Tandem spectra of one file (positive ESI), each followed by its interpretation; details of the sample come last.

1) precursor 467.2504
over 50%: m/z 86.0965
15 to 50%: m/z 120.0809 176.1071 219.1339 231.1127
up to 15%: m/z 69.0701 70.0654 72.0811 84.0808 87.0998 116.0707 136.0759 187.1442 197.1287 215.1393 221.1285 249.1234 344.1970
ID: Likely formula C22H34N4O7 ([M+H]+, ion C22H35N4O7+). Likely class: Polypeptides. Eluted at 151 s.
Annotated peaks: 70.0654 C4H8N+ | 72.0811 C4H10N+ | 84.0808 C5H10N+ | 86.0965 C5H12N+ | 120.0809 C8H10N+ | 176.1071 C11H14NO+ | 187.1442 C9H19N2O2+ | 219.1339 C9H19N2O4+ | 221.1285 C12H17N2O2+ | 231.1127 C13H15N2O2+ | 249.1234 C13H17N2O3+ | 344.1970 C19H26N3O3+
Ranked candidates for C22H34N4O7 [M+H]+: CCC(C)C(NC(=O)C(NC(=O)C(N)Cc1ccccc1)C(C)O)C(=O)NC(CO)C(=O)O (in silico) (0.15) | something else (0.85)

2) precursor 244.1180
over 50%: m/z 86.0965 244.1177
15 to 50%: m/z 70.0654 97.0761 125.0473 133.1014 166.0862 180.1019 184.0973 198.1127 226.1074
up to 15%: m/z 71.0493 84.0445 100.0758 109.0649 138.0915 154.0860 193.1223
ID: Likely formula C11H17NO5 ([M+H]+, ion C11H18NO5+). Eluted at 147 s.
Annotated peaks: 70.0654 C4H8N+ | 71.0493 C4H7O+ | 84.0445 C4H6NO+ | 86.0965 C5H12N+ | 100.0758 C5H10NO+ | 109.0649 C7H9O+ | 125.0473 C6H7NO2+• | 133.1014 C10H13+ | 138.0915 C8H12NO+ | 154.0860 C8H12NO2+ (C3H6O3 lost) | 166.0862 C9H12NO2+ (C2H6O3 lost) | 180.1019 C10H14NO2+ (CH2O2 + H2O lost) | 184.0973 C9H14NO3+ (C2H4O2 lost) | 198.1127 C10H16NO3+ (CH2O2 lost) | 226.1074 C11H16NO4+ (H2O lost) | 244.1177 C11H18NO5+ (precursor)

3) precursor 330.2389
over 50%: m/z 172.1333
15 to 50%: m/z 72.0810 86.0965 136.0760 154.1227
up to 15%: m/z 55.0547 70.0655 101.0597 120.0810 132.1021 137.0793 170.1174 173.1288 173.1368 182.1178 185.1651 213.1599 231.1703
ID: Likely formula C16H31N3O4 ([M+H]+, ion C16H32N3O4+). Eluted at 143 s.
Annotated peaks: 55.0547 C4H7+ | 72.0810 C4H10N+ | 86.0965 C5H12N+ | 101.0597 C5H9O2+ | 136.0760 C8H10NO+ | 154.1227 C9H16NO+ | 172.1333 C9H18NO2+ | 182.1178 C10H16NO2+ | 185.1651 C10H21N2O+ | 213.1599 C11H21N2O2+

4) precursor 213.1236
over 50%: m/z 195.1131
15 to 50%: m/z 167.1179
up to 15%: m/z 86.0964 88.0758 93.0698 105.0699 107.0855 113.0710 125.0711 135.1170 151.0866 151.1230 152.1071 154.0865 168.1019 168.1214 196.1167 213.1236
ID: Ion formula C10H17N2O3+; adduct and structure open. Eluted at 158 s.
Annotated peaks: 113.0710 C5H9N2O+ | 125.0711 C6H9N2O+ (C4H8O2 lost) | 151.0866 C8H11N2O+ (C2H6O2 lost) | 167.1179 C9H15N2O+ (CH2O2 lost) | 168.1019 C9H14NO2+ (CH3NO lost) | 195.1131 C10H15N2O2+ (H2O lost) | 213.1236 C10H17N2O3+ (precursor)

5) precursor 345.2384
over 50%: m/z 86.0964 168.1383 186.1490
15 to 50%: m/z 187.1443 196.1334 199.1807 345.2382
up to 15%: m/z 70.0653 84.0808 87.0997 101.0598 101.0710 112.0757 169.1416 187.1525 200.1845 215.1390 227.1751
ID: Likely formula C17H32N2O5 ([M+H]+, ion C17H33N2O5+). Eluted at 152 s.
Annotated peaks: 70.0653 C4H8N+ | 84.0808 C5H10N+ | 86.0964 C5H12N+ | 101.0598 C5H9O2+ | 101.0710 C4H9N2O+ | 112.0757 C6H10NO+ | 168.1383 C10H18NO+ | 186.1490 C10H20NO2+ | 187.1443 C9H19N2O2+ | 196.1334 C11H18NO2+ | 199.1807 C11H23N2O+ | 215.1390 C10H19N2O3+ | 227.1751 C12H23N2O2+ | 345.2382 C17H33N2O5+ (precursor)

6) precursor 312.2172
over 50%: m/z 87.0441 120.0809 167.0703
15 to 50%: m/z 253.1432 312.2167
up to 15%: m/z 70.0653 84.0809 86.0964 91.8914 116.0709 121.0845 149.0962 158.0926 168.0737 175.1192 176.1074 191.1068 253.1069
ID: Ion formula C17H30NO4+; adduct and structure open. Eluted at 135 s.
Annotated peaks: 70.0653 C4H8N+ | 84.0809 C5H10N+ | 86.0964 C5H12N+ | 87.0441 C4H7O2+ | 116.0709 C5H10NO2+ | 120.0809 C8H10N+ | 149.0962 C10H13O+ | 167.0703 C9H11O3+ | 253.1432 C14H21O4+ (C3H9N lost) | 312.2167 C17H30NO4+ (precursor)

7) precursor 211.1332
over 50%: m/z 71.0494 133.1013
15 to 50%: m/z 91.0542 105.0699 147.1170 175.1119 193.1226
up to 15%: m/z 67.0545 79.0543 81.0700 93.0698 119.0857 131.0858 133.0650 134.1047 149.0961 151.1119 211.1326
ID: Likely formula C12H18O3 ([M+H]+, ion C12H19O3+). Eluted at 144 s.
Annotated peaks: 67.0545 C5H7+ | 71.0494 C4H7O+ | 79.0543 C6H7+ | 81.0700 C6H9+ | 91.0542 C7H7+ | 93.0698 C7H9+ | 105.0699 C8H9+ | 119.0857 C9H11+ (C3H8O3 lost) | 131.0858 C10H11+ (C2H8O3 lost) | 133.0650 C9H9O+ (C3H10O2 lost) | 133.1013 C10H13+ (C2H6O3 lost) | 147.1170 C11H15+ (CH2O2 + H2O lost) | 149.0961 C10H13O+ (C2H6O2 lost) | 151.1119 C10H15O+ (C2H4O2 lost) | 175.1119 C12H15O+ (2 H2O lost) | 193.1226 C12H17O2+ (H2O lost) | 211.1326 C12H19O3+ (precursor)
Ranked candidates for C12H18O3 [M+H]+: Jasmonic acid, CCC=CCC1C(=O)CCC1CC(=O)O (0.40) | something else (0.60)

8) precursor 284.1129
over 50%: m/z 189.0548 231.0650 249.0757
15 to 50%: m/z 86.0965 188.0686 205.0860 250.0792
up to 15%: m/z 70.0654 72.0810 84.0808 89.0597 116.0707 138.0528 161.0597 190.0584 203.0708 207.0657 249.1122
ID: Ion formula C13H18NO6+; adduct and structure open. Eluted at 138 s.
Annotated peaks: 89.0597 C4H9O2+ | 161.0597 C10H9O2+ | 189.0548 C11H9O3+ (C2H9NO3 lost) | 203.0708 C12H11O3+ (CH7NO3 lost) | 205.0860 C12H13O3+ (CH5NO3 lost) | 207.0657 C11H11O4+ (C2H7NO2 lost) | 231.0650 C13H11O4+ (2 H2O + NH3 lost) | 249.0757 C13H13O5+ (H2O + NH3 lost)

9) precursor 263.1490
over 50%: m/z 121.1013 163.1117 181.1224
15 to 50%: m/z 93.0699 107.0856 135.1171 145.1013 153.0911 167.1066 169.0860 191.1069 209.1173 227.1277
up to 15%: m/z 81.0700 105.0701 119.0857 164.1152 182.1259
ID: Likely formula C12H22O6 ([M+H]+, ion C12H23O6+). Eluted at 156 s.
Annotated peaks: 81.0700 C6H9+ | 93.0699 C7H9+ | 105.0701 C8H9+ | 107.0856 C8H11+ | 119.0857 C9H11+ | 121.1013 C9H13+ | 135.1171 C10H15+ | 145.1013 C11H13+ | 153.0911 C9H13O2+ | 163.1117 C11H15O+ | 167.1066 C10H15O2+ (C2H8O4 lost) | 169.0860 C9H13O3+ (C3H10O3 lost) | 181.1224 C11H17O2+ (CH6O4 lost) | 191.1069 C12H15O2+ (H8O4 lost) | 209.1173 C12H17O3+ (3 H2O lost) | 227.1277 C12H19O4+ (2 H2O lost)

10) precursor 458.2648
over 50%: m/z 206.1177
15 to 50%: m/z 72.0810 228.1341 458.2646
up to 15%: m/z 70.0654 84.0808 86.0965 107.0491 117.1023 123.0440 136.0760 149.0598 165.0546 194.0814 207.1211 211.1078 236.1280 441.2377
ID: Likely formula C25H35N3O5 ([M+H]+, ion C25H36N3O5+). Eluted at 154 s.
Annotated peaks: 70.0654 C4H8N+ | 72.0810 C4H10N+ | 84.0808 C5H10N+ | 86.0965 C5H12N+ | 107.0491 C7H7O+ | 117.1023 C5H13N2O+ | 136.0760 C8H10NO+ | 149.0598 C9H9O2+ | 165.0546 C9H9O3+ | 206.1177 C12H16NO2+ | 211.1078 C10H15N2O3+ | 228.1341 C10H18N3O3+ | 236.1280 C13H18NO3+ | 441.2377 C25H33N2O5+ (NH3 lost) | 458.2646 C25H36N3O5+ (precursor)
Ranked candidates for C25H35N3O5 [M+H]+: O=C(CCc1ccc(O)c(O)c1)NCCCCNCCCNC(=O)CCc1ccc(O)cc1 (in silico) (0.07) | NCCCCN(CCCNC(=O)CCc1ccc(O)cc1)C(=O)CCc1ccc(O)c(O)c1 (in silico) (0.05) | something else (0.88)

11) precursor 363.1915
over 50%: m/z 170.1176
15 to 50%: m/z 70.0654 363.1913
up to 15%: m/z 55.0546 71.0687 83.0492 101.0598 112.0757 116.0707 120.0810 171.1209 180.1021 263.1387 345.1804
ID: Likely formula C19H26N2O5 ([M+H]+, ion C19H27N2O5+). Eluted at 148 s.
Annotated peaks: 70.0654 C4H8N+ | 101.0598 C5H9O2+ | 170.1176 C9H16NO2+ | 363.1913 C19H27N2O5+ (precursor)

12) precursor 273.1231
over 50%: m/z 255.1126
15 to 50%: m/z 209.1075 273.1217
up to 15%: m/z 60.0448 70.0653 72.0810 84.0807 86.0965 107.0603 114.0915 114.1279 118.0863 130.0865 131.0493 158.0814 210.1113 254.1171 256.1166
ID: Likely formula C15H16N2O3 ([M+H]+, ion C15H17N2O3+). Eluted at 145 s.
Annotated peaks: 60.0448 C2H6NO+ | 70.0653 C4H8N+ | 72.0810 C4H10N+ | 86.0965 C5H12N+ | 114.0915 C6H12NO+ | 118.0863 C5H12NO2+ | 209.1075 C14H13N2+ (CH2O2 + H2O lost) | 255.1126 C15H15N2O2+ (H2O lost) | 273.1217 C15H17N2O3+ (precursor)

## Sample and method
Species: Homo sapiens
Mass spectrometer: Q Exactive
Preparation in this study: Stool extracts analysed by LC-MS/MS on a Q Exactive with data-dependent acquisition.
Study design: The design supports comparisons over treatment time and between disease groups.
Clinical group: Crohn's disease
Time: week 4
Material: feces
Data set: Untargeted Metabolomics Samples UCSD
Tags: untargeted metabolomics, LCMS
Accession: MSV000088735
